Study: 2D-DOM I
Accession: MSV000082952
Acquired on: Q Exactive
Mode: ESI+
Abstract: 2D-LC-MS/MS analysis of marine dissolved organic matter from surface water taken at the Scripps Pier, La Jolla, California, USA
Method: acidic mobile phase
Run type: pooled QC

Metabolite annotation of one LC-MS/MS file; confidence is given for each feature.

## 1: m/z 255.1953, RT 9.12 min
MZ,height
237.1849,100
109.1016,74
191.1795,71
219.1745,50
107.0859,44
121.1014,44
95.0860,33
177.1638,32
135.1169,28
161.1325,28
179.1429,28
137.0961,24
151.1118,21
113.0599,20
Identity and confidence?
The ion is C15H27O3+. Estimated probability 1.00.
Peak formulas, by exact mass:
m/z 237.1849 C15H25O2+ (loss of H2O)
m/z 219.1745 C15H23O+ (loss of 2 H2O)
m/z 191.1795 C14H23+ (loss of CH2O2 + H2O)
m/z 179.1429 C12H19O+ (loss of C3H8O2)
m/z 177.1638 C13H21+ (loss of C2H6O3)
m/z 161.1325 C12H17+ (loss of C3H10O3)
m/z 151.1118 C10H15O+
m/z 137.0961 C9H13O+
m/z 135.1169 C10H15+
m/z 121.1014 C9H13+
m/z 113.0599 C6H9O2+
m/z 109.1016 C8H13+
m/z 107.0859 C8H11+
m/z 95.0860 C7H11+

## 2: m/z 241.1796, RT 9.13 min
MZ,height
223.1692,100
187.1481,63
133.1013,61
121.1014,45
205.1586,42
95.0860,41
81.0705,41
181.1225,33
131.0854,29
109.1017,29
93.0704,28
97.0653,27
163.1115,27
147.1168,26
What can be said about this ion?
The ion is C14H25O3+. Estimated probability 0.99.
Peak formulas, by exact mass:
m/z 223.1692 C14H23O2+ (loss of H2O)
m/z 205.1586 C14H21O+ (loss of 2 H2O)
m/z 187.1481 C14H19+ (loss of 3 H2O)
m/z 181.1225 C11H17O2+ (loss of C3H8O)
m/z 163.1115 C11H15O+ (loss of C3H10O2)
m/z 147.1168 C11H15+ (loss of C3H10O3)
m/z 131.0854 C10H11+
m/z 121.1014 C9H13+
m/z 109.1017 C8H13+
m/z 97.0653 C6H9O+
m/z 95.0860 C7H11+
m/z 93.0704 C7H9+
m/z 81.0705 C6H9+

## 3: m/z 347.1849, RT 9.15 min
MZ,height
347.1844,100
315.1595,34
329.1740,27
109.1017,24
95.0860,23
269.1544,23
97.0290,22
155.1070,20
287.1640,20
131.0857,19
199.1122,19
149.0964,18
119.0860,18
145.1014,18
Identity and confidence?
The ion is C20H27O5+. Estimated probability 0.99.
Peak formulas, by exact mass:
m/z 347.1844 C20H27O5+ (precursor)
m/z 315.1595 C19H23O4+ (loss of CH4O)
m/z 287.1640 C18H23O3+ (loss of C2H4O2)
m/z 269.1544 C18H21O2+ (loss of C2H6O3)
m/z 199.1122 C14H15O+
m/z 155.1070 C9H15O2+
m/z 149.0964 C10H13O+
m/z 145.1014 C11H13+
m/z 131.0857 C10H11+
m/z 119.0860 C9H11+
m/z 109.1017 C8H13+
m/z 97.0290 C5H5O2+
m/z 95.0860 C7H11+

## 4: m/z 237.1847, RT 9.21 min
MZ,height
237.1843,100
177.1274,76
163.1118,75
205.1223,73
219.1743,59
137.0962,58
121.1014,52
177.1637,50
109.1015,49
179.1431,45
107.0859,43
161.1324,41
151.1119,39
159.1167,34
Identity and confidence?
The ion is C15H25O2+. Estimated probability 1.00.
Peak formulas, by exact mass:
m/z 237.1843 C15H25O2+ (precursor)
m/z 219.1743 C15H23O+ (loss of H2O)
m/z 179.1431 C12H19O+ (loss of C3H6O)
m/z 177.1637 C13H21+ (loss of C2H4O2)
m/z 177.1274 C12H17O+ (loss of C3H8O)
m/z 163.1118 C11H15O+ (loss of C4H10O)
m/z 161.1324 C12H17+ (loss of C3H8O2)
m/z 159.1167 C12H15+ (loss of C3H10O2)
m/z 151.1119 C10H15O+ (loss of C5H10O)
m/z 137.0962 C9H13O+
m/z 121.1014 C9H13+
m/z 109.1015 C8H13+
m/z 107.0859 C8H11+

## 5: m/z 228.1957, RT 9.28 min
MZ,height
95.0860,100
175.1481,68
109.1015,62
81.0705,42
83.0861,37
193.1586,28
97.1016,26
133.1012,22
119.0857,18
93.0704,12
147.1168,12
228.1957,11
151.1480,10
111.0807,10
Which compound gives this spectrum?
The ion is C13H26NO2+. Class: Fatty Acyls. Estimated probability 1.00.
Peak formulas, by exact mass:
m/z 228.1957 C13H26NO2+ (precursor)
m/z 193.1586 C13H21O+ (loss of H2O + NH3)
m/z 175.1481 C13H19+ (loss of 2 H2O + NH3)
m/z 151.1480 C11H19+ (loss of C2H7NO2)
m/z 147.1168 C11H15+ (loss of C2H11NO2)
m/z 133.1012 C10H13+ (loss of C3H13NO2)
m/z 119.0857 C9H11+
m/z 111.0807 C7H11O+
m/z 109.1015 C8H13+
m/z 97.1016 C7H13+
m/z 95.0860 C7H11+
m/z 93.0704 C7H9+
m/z 83.0861 C6H11+
m/z 81.0705 C6H9+
